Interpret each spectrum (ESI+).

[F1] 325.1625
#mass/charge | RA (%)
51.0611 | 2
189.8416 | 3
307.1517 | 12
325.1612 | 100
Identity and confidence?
The ion is C15H26NaO6+. (p = 0.93). RT = 78 s.
Fragment ions: 307.1517 = C15H24NaO5+ (loss of H2O) | 325.1612 = precursor

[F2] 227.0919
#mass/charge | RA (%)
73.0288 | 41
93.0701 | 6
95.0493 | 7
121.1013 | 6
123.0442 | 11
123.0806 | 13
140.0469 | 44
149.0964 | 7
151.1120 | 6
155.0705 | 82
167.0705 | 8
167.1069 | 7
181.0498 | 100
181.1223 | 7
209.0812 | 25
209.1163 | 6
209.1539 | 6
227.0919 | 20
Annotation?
Likely formula C11H14O5 ([M+H]+, ion C11H15O5+). Class: Organooxygen compounds. (p = 0.98). RT = 116 s.
Possible structures for C11H14O5 [M+H]+ (probability): COc1cc(C(=O)CCO)cc(OC)c1O, p=0.44 | COc1cc(C(=O)CCO)cc(CO)c1O, p=0.03 | not listed, p=0.53
Fragment ions: 73.0288 = C3H5O2+ | 93.0701 = C7H9+ | 95.0493 = C6H7O+ | 123.0442 = C7H7O2+ | 140.0469 = C7H8O3+• | 149.0964 = C10H13O+ (loss of CH2O4) | 155.0705 = C8H11O3+ (loss of C3H4O2) | 167.0705 = C9H11O3+ (loss of C2H4O2) | 181.0498 = C9H9O4+ (loss of C2H6O) | 209.0812 = C11H13O4+ (loss of H2O) | 227.0919 = precursor

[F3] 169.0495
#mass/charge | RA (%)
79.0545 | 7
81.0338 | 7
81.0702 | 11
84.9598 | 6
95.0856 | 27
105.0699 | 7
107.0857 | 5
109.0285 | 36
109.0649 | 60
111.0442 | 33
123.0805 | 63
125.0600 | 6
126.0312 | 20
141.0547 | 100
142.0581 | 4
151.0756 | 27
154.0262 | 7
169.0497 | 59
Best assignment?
Likely formula C8H8O4 ([M+H]+, ion C8H9O4+). (p = 0.96). RT = 90 s.
Possible structures for C8H8O4 [M+H]+ (probability): 2,6-Dimethoxyquinone, COC1=CC(=O)C=C(OC)C1=O, p=0.18 | 2,5-Dimethoxy-1,4-benzoquinone, COC1=CC(=O)C(OC)=CC1=O, p=0.14 | 4,5-dimethoxycyclohexa-3,5-diene-1,2-dione, COC1=CC(=O)C(=O)C=C1OC, p=0.05 | 3,5-dimethoxycyclohexa-3,5-diene-1,2-dione, COC1=CC(=O)C(=O)C(OC)=C1, p=0.04 | not listed, p=0.59
Fragment ions: 79.0545 = C6H7+ (loss of C2H2O4) | 81.0338 = C5H5O+ (loss of C3H4O3) | 81.0702 = C6H9+ (loss of C2O4) | 109.0285 = C6H5O2+ (loss of C2H4O2) | 111.0442 = C6H7O2+ (loss of C2H2O2) | 125.0600 = C7H9O2+ (loss of CO2) | 126.0312 = C6H6O3+• | 141.0547 = C7H9O3+ (loss of CO) | 169.0497 = precursor

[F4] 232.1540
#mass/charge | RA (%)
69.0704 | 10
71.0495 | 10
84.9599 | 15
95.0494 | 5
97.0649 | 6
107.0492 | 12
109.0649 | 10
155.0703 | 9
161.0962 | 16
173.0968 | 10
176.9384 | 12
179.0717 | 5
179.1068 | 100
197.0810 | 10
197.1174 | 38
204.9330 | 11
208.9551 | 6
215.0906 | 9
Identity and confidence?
Likely formula C11H18O4 ([M+NH4]+, ion C11H22NO4+). (p = 0.94). RT = 91 s.
Fragment ions: 69.0704 = C5H9+ | 71.0495 = C4H7O+ | 95.0494 = C6H7O+ | 97.0649 = C6H9O+ | 107.0492 = C7H7O+ | 109.0649 = C7H9O+ | 155.0703 = C8H11O3+ (loss of C3H11NO) | 161.0962 = C11H13O+ (loss of H9NO3) | 179.1068 = C11H15O2+ (loss of 2 H2O + NH3) | 197.1174 = C11H17O3+ (loss of H2O + NH3)

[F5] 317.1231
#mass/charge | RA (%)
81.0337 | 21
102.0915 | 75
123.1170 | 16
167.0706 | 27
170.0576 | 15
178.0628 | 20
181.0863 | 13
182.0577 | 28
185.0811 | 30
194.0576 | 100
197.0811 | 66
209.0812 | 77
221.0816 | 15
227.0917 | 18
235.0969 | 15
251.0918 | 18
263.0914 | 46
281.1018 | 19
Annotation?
Likely formula C14H20O8 ([M+H]+, ion C14H21O8+). (p = 0.94). RT = 103 s.
Fragment ions: 81.0337 = C5H5O+ | 123.1170 = C9H15+ | 167.0706 = C9H11O3+ | 170.0576 = C8H10O4+• | 178.0628 = C10H10O3+• | 181.0863 = C10H13O3+ | 182.0577 = C9H10O4+• | 185.0811 = C9H13O4+ | 194.0576 = C10H10O4+• | 197.0811 = C10H13O4+ | 209.0812 = C11H13O4+ | 221.0816 = C12H13O4+ (loss of C2H8O4) | 227.0917 = C11H15O5+ (loss of C3H6O3) | 235.0969 = C13H15O4+ (loss of CH6O4) | 251.0918 = C13H15O5+ (loss of CH6O3) | 263.0914 = C14H15O5+ (loss of 3 H2O) | 281.1018 = C14H17O6+ (loss of 2 H2O)

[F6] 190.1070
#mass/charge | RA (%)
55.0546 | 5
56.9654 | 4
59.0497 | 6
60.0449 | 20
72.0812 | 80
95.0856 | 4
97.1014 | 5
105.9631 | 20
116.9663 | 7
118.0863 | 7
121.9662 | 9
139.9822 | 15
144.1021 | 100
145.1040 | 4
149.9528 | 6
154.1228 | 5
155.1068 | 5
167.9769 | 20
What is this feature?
The ion is C8H16NO4+. Class: Carboxylic acids and derivatives. (p = 1.00). RT = 93 s.
Fragment ions: 55.0546 = C4H7+ | 59.0497 = C3H7O+ | 60.0449 = C2H6NO+ | 72.0812 = C4H10N+ | 95.0856 = C7H11+ (loss of CH5NO4) | 97.1014 = C7H13+ (loss of CH3NO4) | 118.0863 = C5H12NO2+ (loss of C3H4O2) | 144.1021 = C7H14NO2+ (loss of CH2O2)

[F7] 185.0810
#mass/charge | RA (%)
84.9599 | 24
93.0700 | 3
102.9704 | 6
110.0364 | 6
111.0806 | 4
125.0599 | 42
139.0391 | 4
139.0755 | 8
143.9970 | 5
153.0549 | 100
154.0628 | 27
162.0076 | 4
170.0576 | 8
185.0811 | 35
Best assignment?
Formula C9H12O4, ion [M+H]+. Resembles 3,4,5-Trimethoxyphenol (COc1cc(O)cc(OC)c1OC) but not peak for peak; possibly an isomer. Possibly an in-source product of F5. RT = 101 s.
Fragment ions: 125.0599 = C7H9O2+ (loss of C2H4O2) | 139.0391 = C7H7O3+ (loss of C2H6O) | 153.0549 = C8H9O3+ (loss of CH4O) | 154.0628 = C8H10O3+• | 185.0811 = precursor

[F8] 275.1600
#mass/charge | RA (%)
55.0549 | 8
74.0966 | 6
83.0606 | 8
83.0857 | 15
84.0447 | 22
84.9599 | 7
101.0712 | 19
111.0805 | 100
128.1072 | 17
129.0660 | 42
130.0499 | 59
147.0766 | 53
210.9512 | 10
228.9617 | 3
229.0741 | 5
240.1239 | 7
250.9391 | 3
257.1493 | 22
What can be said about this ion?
Likely formula C12H22N2O5 ([M+H]+, ion C12H23N2O5+). Class: Carboxylic acids and derivatives. (p = 0.98). RT = 81 s.
Possible structures for C12H22N2O5 [M+H]+ (probability): N(2)-(3-hydroxy-3-methylhexanoyl)-glutamine, CCCC(C)(O)CC(=O)NC(CCC(N)=O)C(=O)O, p=0.30 | 5-amino-2-(3-hydroxyheptanoylamino)-5-oxopentanoic acid, CCCCC(O)CC(=O)NC(CCC(N)=O)C(=O)O (in silico), p=0.03 | not listed, p=0.67
Fragment ions: 55.0549 = C4H7+ | 74.0966 = C4H12N+ | 83.0606 = C4H7N2+ | 83.0857 = C6H11+ | 84.0447 = C4H6NO+ | 101.0712 = C4H9N2O+ | 111.0805 = C7H11O+ | 128.1072 = C7H14NO+ | 129.0660 = C5H9N2O2+ | 130.0499 = C5H8NO3+ | 147.0766 = C5H11N2O3+ | 240.1239 = C12H18NO4+ (loss of H2O + NH3) | 257.1493 = C12H21N2O4+ (loss of H2O)

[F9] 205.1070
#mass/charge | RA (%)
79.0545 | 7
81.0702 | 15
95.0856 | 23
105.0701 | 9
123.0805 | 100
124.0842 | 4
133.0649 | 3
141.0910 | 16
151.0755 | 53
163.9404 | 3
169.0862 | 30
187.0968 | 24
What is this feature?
Likely formula C9H16O5 ([M+H]+, ion C9H17O5+). (p = 0.97). RT = 93 s.
Fragment ions: 79.0545 = C6H7+ | 81.0702 = C6H9+ | 95.0856 = C7H11+ | 105.0701 = C8H9+ | 141.0910 = C8H13O2+ (loss of CH2O2 + H2O) | 151.0755 = C9H11O2+ (loss of 3 H2O) | 169.0862 = C9H13O3+ (loss of 2 H2O) | 187.0968 = C9H15O4+ (loss of H2O)

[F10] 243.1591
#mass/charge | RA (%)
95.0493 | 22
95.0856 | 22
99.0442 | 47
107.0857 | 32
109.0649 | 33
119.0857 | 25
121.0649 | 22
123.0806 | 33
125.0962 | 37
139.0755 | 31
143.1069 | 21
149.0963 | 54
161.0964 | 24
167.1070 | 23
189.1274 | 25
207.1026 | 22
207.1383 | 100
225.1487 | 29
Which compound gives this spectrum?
Likely formula C13H22O4 ([M+H]+, ion C13H23O4+). (p = 0.91). RT = 127 s.
Fragment ions: 95.0493 = C6H7O+ | 95.0856 = C7H11+ | 99.0442 = C5H7O2+ | 107.0857 = C8H11+ | 109.0649 = C7H9O+ | 119.0857 = C9H11+ | 121.0649 = C8H9O+ | 139.0755 = C8H11O2+ | 143.1069 = C8H15O2+ | 149.0963 = C10H13O+ (loss of C3H10O3) | 161.0964 = C11H13O+ (loss of C2H10O3) | 167.1070 = C10H15O2+ (loss of C3H8O2) | 189.1274 = C13H17O+ (loss of 3 H2O) | 207.1383 = C13H19O2+ (loss of 2 H2O) | 225.1487 = C13H21O3+ (loss of H2O)

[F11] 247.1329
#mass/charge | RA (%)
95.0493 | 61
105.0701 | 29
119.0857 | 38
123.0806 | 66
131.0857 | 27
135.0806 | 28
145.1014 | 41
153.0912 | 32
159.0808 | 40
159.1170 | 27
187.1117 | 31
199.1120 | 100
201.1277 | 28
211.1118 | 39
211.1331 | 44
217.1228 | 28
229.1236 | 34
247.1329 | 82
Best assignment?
The ion is C15H19O3+. (p = 1.00). RT = 125 s.
Fragment ions: 95.0493 = C6H7O+ | 105.0701 = C8H9+ | 119.0857 = C9H11+ | 131.0857 = C10H11+ | 135.0806 = C9H11O+ | 145.1014 = C11H13+ | 153.0912 = C9H13O2+ (loss of C6H6O) | 159.0808 = C11H11O+ (loss of C4H8O2) | 159.1170 = C12H15+ (loss of C3H4O3) | 187.1117 = C13H15O+ (loss of C2H4O2) | 199.1120 = C14H15O+ (loss of CH4O2) | 201.1277 = C14H17O+ (loss of CH2O2) | 211.1118 = C15H15O+ (loss of 2 H2O) | 217.1228 = C14H17O2+ (loss of CH2O) | 229.1236 = C15H17O2+ (loss of H2O) | 247.1329 = precursor

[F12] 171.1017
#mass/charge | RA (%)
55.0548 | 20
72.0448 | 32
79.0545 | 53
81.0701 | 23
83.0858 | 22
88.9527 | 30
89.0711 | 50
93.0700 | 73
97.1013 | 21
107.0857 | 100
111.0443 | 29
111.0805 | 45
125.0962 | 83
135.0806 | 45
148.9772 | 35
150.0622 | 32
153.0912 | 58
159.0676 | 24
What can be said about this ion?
Likely formula C9H14O3 ([M+H]+, ion C9H15O3+). (p = 0.95). RT = 121 s.
Fragment ions: 55.0548 = C4H7+ | 79.0545 = C6H7+ (loss of C3H8O3) | 81.0701 = C6H9+ (loss of C3H6O3) | 83.0858 = C6H11+ (loss of C3H4O3) | 93.0700 = C7H9+ (loss of C2H6O3) | 97.1013 = C7H13+ (loss of C2H2O3) | 107.0857 = C8H11+ (loss of CH2O2 + H2O) | 111.0443 = C6H7O2+ (loss of C3H8O) | 111.0805 = C7H11O+ (loss of C2H4O2) | 135.0806 = C9H11O+ (loss of 2 H2O) | 153.0912 = C9H13O2+ (loss of H2O)

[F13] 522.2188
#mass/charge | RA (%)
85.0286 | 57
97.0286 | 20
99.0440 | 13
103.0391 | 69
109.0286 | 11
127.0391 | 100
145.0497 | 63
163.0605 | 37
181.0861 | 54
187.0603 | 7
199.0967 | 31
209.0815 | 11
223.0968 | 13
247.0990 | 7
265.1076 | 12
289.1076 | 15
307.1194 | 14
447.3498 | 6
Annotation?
Likely formula C22H32O13 ([M+NH4]+, ion C22H36NO13+). (p = 0.99). RT = 118 s.
Fragment ions: 85.0286 = C4H5O2+ | 97.0286 = C5H5O2+ | 99.0440 = C5H7O2+ | 103.0391 = C4H7O3+ | 109.0286 = C6H5O2+ | 127.0391 = C6H7O3+ | 145.0497 = C6H9O4+ | 163.0605 = C6H11O5+ | 181.0861 = C10H13O3+ | 187.0603 = C8H11O5+ | 199.0967 = C10H15O4+ | 209.0815 = C11H13O4+ | 223.0968 = C12H15O4+ | 265.1076 = C14H17O5+

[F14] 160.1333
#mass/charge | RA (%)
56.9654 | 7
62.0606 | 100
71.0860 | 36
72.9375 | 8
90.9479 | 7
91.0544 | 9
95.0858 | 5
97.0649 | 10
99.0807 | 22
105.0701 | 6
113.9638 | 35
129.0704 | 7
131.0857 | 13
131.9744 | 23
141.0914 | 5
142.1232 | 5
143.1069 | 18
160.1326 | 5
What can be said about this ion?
The ion is C8H18NO2+. Class: Organonitrogen compounds. (p = 1.00). RT = 127 s.
Fragment ions: 62.0606 = C2H8NO+ (loss of C6H10O) | 71.0860 = C5H11+ (loss of C3H7NO2) | 95.0858 = C7H11+ (loss of CH7NO2) | 97.0649 = C6H9O+ (loss of C2H9NO) | 99.0807 = C6H11O+ (loss of C2H7NO) | 142.1232 = C8H16NO+ (loss of H2O) | 143.1069 = C8H15O2+ (loss of NH3) | 160.1326 = precursor

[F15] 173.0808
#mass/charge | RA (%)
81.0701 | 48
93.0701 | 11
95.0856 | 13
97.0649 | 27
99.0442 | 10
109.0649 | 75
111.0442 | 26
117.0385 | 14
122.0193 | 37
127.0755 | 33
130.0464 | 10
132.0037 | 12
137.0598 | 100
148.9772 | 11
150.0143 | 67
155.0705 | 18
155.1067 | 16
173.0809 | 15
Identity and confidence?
The ion is C8H13O4+. (p = 0.99). RT = 74 s.
Fragment ions: 81.0701 = C6H9+ (loss of C2H4O4) | 93.0701 = C7H9+ (loss of CH4O4) | 95.0856 = C7H11+ (loss of CH2O4) | 97.0649 = C6H9O+ (loss of C2H4O3) | 99.0442 = C5H7O2+ (loss of C3H6O2) | 109.0649 = C7H9O+ (loss of CH2O2 + H2O) | 111.0442 = C6H7O2+ (loss of C2H6O2) | 127.0755 = C7H11O2+ (loss of CH2O2) | 137.0598 = C8H9O2+ (loss of 2 H2O) | 155.0705 = C8H11O3+ (loss of H2O) | 173.0809 = precursor

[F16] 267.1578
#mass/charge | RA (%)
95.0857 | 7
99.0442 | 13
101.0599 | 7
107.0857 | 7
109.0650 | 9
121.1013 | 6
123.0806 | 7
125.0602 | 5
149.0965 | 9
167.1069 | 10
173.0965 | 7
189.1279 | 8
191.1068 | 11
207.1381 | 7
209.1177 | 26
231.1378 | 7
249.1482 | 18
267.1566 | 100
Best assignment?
The ion is C15H23O4+. (p = 1.00). RT = 115 s.
Fragment ions: 95.0857 = C7H11+ | 99.0442 = C5H7O2+ | 101.0599 = C5H9O2+ | 107.0857 = C8H11+ | 109.0650 = C7H9O+ | 125.0602 = C7H9O2+ | 149.0965 = C10H13O+ | 167.1069 = C10H15O2+ | 173.0965 = C12H13O+ (loss of C3H10O3) | 189.1279 = C13H17O+ (loss of C2H6O3) | 191.1068 = C12H15O2+ (loss of C3H8O2) | 207.1381 = C13H19O2+ (loss of C2H4O2) | 209.1177 = C12H17O3+ (loss of C3H6O) | 231.1378 = C15H19O2+ (loss of 2 H2O) | 249.1482 = C15H21O3+ (loss of H2O) | 267.1566 = precursor

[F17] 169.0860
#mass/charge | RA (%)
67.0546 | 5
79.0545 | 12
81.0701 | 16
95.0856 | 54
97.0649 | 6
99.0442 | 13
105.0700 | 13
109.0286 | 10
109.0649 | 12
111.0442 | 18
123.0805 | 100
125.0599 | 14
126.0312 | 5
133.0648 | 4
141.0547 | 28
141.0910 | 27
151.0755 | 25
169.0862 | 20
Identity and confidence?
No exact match. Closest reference: Terrein, CCCC1CC(=O)C(=O)C1=O ([M+H]+ 155.0703), shifted by +14.0157 (+CH2). (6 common, 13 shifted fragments) That gives C9H12O3 ([M+H]+). The scaffold is a hypothesis. RT = 109 s.
Fragment ions: 67.0546 = C5H7+ | 79.0545 = C6H7+ (loss of C3H6O3) | 81.0701 = C6H9+ (loss of C3H4O3) | 95.0856 = C7H11+ (loss of C2H2O3) | 97.0649 = C6H9O+ (loss of C3H4O2) | 99.0442 = C5H7O2+ (loss of C4H6O) | 105.0700 = C8H9+ (loss of CH2O2 + H2O) | 109.0286 = C6H5O2+ (loss of C3H8O) | 109.0649 = C7H9O+ (loss of C2H4O2) | 111.0442 = C6H7O2+ (loss of C3H6O) | 125.0599 = C7H9O2+ (loss of C2H4O) | 133.0648 = C9H9O+ (loss of 2 H2O) | 141.0910 = C8H13O2+ (loss of CO) | 151.0755 = C9H11O2+ (loss of H2O) | 169.0862 = precursor

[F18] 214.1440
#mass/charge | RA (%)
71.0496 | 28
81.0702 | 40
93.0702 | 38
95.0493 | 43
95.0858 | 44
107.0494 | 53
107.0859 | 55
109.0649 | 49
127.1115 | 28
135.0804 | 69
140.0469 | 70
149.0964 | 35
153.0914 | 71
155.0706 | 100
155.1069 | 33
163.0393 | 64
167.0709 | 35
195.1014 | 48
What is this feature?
Likely formula C11H16O3 ([M+NH4]+, ion C11H20NO3+). (p = 0.98). RT = 100 s.
Fragment ions: 71.0496 = C4H7O+ | 81.0702 = C6H9+ | 93.0702 = C7H9+ | 95.0493 = C6H7O+ | 95.0858 = C7H11+ | 107.0494 = C7H7O+ | 107.0859 = C8H11+ | 109.0649 = C7H9O+ | 127.1115 = C8H15O+ (loss of C3H5NO2) | 135.0804 = C9H11O+ (loss of C2H9NO2) | 140.0469 = C7H8O3+• | 149.0964 = C10H13O+ (loss of CH7NO2) | 153.0914 = C9H13O2+ (loss of C2H7NO) | 155.0706 = C8H11O3+ (loss of C3H9N) | 155.1069 = C9H15O2+ (loss of C2H5NO)

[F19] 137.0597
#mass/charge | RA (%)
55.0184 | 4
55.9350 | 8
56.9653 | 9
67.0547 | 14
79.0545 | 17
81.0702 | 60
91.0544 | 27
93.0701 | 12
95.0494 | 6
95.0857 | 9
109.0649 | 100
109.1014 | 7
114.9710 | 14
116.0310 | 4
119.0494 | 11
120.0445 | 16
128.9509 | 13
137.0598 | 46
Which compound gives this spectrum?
The ion is C8H9O2+. (p = 1.00). RT = 83 s.
Fragment ions: 55.0184 = C3H3O+ (loss of C5H6O) | 67.0547 = C5H7+ (loss of C3H2O2) | 79.0545 = C6H7+ (loss of C2H2O2) | 81.0702 = C6H9+ (loss of C2O2) | 91.0544 = C7H7+ (loss of CH2O2) | 93.0701 = C7H9+ (loss of CO2) | 95.0494 = C6H7O+ (loss of C2H2O) | 109.0649 = C7H9O+ (loss of CO) | 119.0494 = C8H7O+ (loss of H2O) | 137.0598 = precursor

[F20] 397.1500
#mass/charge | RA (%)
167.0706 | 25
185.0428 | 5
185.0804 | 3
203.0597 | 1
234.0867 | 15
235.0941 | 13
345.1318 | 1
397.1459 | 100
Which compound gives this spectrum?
Likely formula C17H26O9 ([M+Na]+, ion C17H26NaO9+). Class: Organooxygen compounds. (p = 0.96). RT = 104 s.
Possible structures for C17H26O9 [M+Na]+ (probability): Dihydrosyringin, COc1cc(CCCO)cc(OC)c1OC1OC(CO)C(O)C(O)C1O, p=0.23 | not listed, p=0.77
Fragment ions: 167.0706 = C9H11O3+ | 185.0428 = C6H10NaO5+ | 185.0804 = C9H13O4+ | 234.0867 = C11H15NaO4+• | 235.0941 = C11H16NaO4+ | 397.1459 = precursor

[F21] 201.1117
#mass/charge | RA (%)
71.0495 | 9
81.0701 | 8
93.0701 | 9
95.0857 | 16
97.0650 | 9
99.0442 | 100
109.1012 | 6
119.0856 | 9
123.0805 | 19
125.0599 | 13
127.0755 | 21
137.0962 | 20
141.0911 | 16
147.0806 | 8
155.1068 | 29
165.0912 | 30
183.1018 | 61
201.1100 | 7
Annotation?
The ion is C10H17O4+. (p = 1.00). RT = 88 s.
Fragment ions: 71.0495 = C4H7O+ | 81.0701 = C6H9+ | 93.0701 = C7H9+ | 95.0857 = C7H11+ | 97.0650 = C6H9O+ | 99.0442 = C5H7O2+ | 109.1012 = C8H13+ (loss of C2H4O4) | 119.0856 = C9H11+ (loss of CH6O4) | 125.0599 = C7H9O2+ (loss of C3H8O2) | 127.0755 = C7H11O2+ (loss of C3H6O2) | 137.0962 = C9H13O+ (loss of CH2O2 + H2O) | 141.0911 = C8H13O2+ (loss of C2H4O2) | 147.0806 = C10H11O+ (loss of 3 H2O) | 155.1068 = C9H15O2+ (loss of CH2O2) | 165.0912 = C10H13O2+ (loss of 2 H2O) | 183.1018 = C10H15O3+ (loss of H2O)

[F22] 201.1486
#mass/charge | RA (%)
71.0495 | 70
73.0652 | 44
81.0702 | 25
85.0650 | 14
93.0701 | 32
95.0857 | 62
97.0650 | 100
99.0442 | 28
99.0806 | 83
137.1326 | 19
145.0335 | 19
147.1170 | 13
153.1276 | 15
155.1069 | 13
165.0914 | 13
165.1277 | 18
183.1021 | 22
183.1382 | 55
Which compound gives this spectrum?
The ion is C11H21O3+. (p = 1.00). RT = 110 s.
Fragment ions: 71.0495 = C4H7O+ | 73.0652 = C4H9O+ | 81.0702 = C6H9+ | 85.0650 = C5H9O+ | 93.0701 = C7H9+ | 95.0857 = C7H11+ | 97.0650 = C6H9O+ | 99.0442 = C5H7O2+ | 99.0806 = C6H11O+ | 137.1326 = C10H17+ (loss of CH2O2 + H2O) | 147.1170 = C11H15+ (loss of 3 H2O) | 153.1276 = C10H17O+ (loss of CH4O2) | 155.1069 = C9H15O2+ (loss of C2H6O) | 165.1277 = C11H17O+ (loss of 2 H2O) | 183.1382 = C11H19O2+ (loss of H2O)

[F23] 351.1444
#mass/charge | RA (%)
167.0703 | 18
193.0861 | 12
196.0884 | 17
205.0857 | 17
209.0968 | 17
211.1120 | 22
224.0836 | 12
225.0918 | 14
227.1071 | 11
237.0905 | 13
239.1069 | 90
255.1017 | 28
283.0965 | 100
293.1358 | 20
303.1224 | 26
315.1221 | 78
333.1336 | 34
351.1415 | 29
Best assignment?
Formula only (level 4): C18H22O7, [M+H]+. RT = 117 s.
Fragment ions: 167.0703 = C9H11O3+ | 193.0861 = C11H13O3+ | 196.0884 = C14H12O+• | 205.0857 = C12H13O3+ | 209.0968 = C15H13O+ | 211.1120 = C15H15O+ | 224.0836 = C15H12O2+• | 225.0918 = C15H13O2+ | 227.1071 = C15H15O2+ | 237.0905 = C16H13O2+ | 239.1069 = C16H15O2+ | 255.1017 = C16H15O3+ (loss of C2H8O4) | 283.0965 = C17H15O4+ (loss of CH8O3) | 303.1224 = C17H19O5+ (loss of CH4O2) | 315.1221 = C18H19O5+ (loss of 2 H2O) | 333.1336 = C18H21O6+ (loss of H2O) | 351.1415 = precursor

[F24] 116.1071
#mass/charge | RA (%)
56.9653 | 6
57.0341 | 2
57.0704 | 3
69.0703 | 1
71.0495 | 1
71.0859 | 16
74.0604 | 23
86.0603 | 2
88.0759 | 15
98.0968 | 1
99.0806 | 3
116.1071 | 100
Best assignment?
The ion is C6H14NO+. Class: Fatty Acyls. (p = 1.00). RT = 125 s.
Fragment ions: 57.0341 = C3H5O+ (loss of C3H9N) | 57.0704 = C4H9+ (loss of C2H5NO) | 69.0703 = C5H9+ (loss of CH5NO) | 71.0495 = C4H7O+ (loss of C2H7N) | 71.0859 = C5H11+ (loss of CH3NO) | 74.0604 = C3H8NO+ (loss of C3H6) | 86.0603 = C4H8NO+ (loss of C2H6) | 88.0759 = C4H10NO+ (loss of C2H4) | 99.0806 = C6H11O+ (loss of NH3) | 116.1071 = precursor

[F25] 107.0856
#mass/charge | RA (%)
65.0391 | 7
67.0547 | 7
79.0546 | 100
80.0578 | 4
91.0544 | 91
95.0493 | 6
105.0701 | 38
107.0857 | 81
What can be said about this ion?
The ion is C8H11+. (p = 1.00). RT = 122 s.
Fragment ions: 65.0391 = C5H5+ (loss of C3H6) | 67.0547 = C5H7+ (loss of C3H4) | 79.0546 = C6H7+ (loss of C2H4) | 91.0544 = C7H7+ (loss of CH4) | 107.0857 = precursor

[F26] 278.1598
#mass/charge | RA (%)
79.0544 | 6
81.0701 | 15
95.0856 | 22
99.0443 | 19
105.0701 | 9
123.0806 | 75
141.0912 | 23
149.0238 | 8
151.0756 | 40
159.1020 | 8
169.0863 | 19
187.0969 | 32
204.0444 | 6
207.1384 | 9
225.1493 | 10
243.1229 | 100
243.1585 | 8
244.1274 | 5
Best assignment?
Likely formula C12H20O6 ([M+NH4]+, ion C12H24NO6+). (p = 0.96). RT = 121 s.
Fragment ions: 79.0544 = C6H7+ | 81.0701 = C6H9+ | 95.0856 = C7H11+ | 99.0443 = C5H7O2+ | 105.0701 = C8H9+ | 141.0912 = C8H13O2+ | 149.0238 = C8H5O3+ | 151.0756 = C9H11O2+ | 159.1020 = C8H15O3+ | 169.0863 = C9H13O3+ | 187.0969 = C9H15O4+ (loss of C3H9NO2) | 243.1229 = C12H19O5+ (loss of H2O + NH3)

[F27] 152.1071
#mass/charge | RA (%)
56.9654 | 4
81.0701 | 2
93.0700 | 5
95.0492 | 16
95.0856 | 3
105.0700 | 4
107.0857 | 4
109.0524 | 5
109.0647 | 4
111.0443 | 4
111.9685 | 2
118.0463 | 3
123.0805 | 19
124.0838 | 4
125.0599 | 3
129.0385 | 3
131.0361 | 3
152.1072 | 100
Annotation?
Likely formula C9H13NO ([M+H]+, ion C9H14NO+). (p = 0.95). RT = 94 s.
Fragment ions: 81.0701 = C6H9+ (loss of C3H5NO) | 93.0700 = C7H9+ (loss of C2H5NO) | 95.0492 = C6H7O+ (loss of C3H7N) | 95.0856 = C7H11+ (loss of C2H3NO) | 105.0700 = C8H9+ (loss of CH5NO) | 107.0857 = C8H11+ (loss of CH3NO) | 109.0524 = C6H7NO+• | 109.0647 = C7H9O+ (loss of C2H5N) | 152.1072 = precursor

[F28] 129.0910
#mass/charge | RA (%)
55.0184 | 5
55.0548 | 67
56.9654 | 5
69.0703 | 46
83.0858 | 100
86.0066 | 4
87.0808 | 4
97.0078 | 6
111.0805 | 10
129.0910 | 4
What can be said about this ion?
Likely formula C7H12O2 ([M+H]+, ion C7H13O2+). Class: Lactones. (p = 0.93). RT = 106 s.
Possible structures for C7H12O2 [M+H]+ (probability): CCC1CCCC(=O)O1, p=0.04 | 4-butan-2-yloxetan-2-one, CCC(C)C1CC(=O)O1, p=0.04 | CC1CCC(=O)OC1C, p=0.04 | not listed, p=0.88
Fragment ions: 55.0184 = C3H3O+ (loss of C4H10O) | 55.0548 = C4H7+ (loss of C3H6O2) | 69.0703 = C5H9+ (loss of C2H4O2) | 83.0858 = C6H11+ (loss of CH2O2) | 111.0805 = C7H11O+ (loss of H2O) | 129.0910 = precursor

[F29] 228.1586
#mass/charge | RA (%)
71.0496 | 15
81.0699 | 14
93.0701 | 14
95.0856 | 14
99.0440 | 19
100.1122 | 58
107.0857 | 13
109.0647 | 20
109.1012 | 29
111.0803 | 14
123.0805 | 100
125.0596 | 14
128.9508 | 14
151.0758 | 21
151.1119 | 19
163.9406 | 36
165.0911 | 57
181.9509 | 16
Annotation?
The ion is C12H22NO3+. (p = 0.99). RT = 73 s.
Fragment ions: 71.0496 = C4H7O+ | 81.0699 = C6H9+ | 93.0701 = C7H9+ | 95.0856 = C7H11+ | 99.0440 = C5H7O2+ | 107.0857 = C8H11+ | 109.0647 = C7H9O+ | 109.1012 = C8H13+ | 111.0803 = C7H11O+ | 125.0596 = C7H9O2+ | 151.0758 = C9H11O2+ (loss of C3H11NO) | 151.1119 = C10H15O+ (loss of C2H7NO2) | 165.0911 = C10H13O2+ (loss of C2H9NO)

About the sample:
Sample origin: Homo sapiens
Acquired on: Q Exactive
Sample: method: C18 positive ESI, Q Exactive; extract: ethanol-water (9:1); material: arm skin; clinical group: healthy
Title: Amerindians UrbanizationGradient
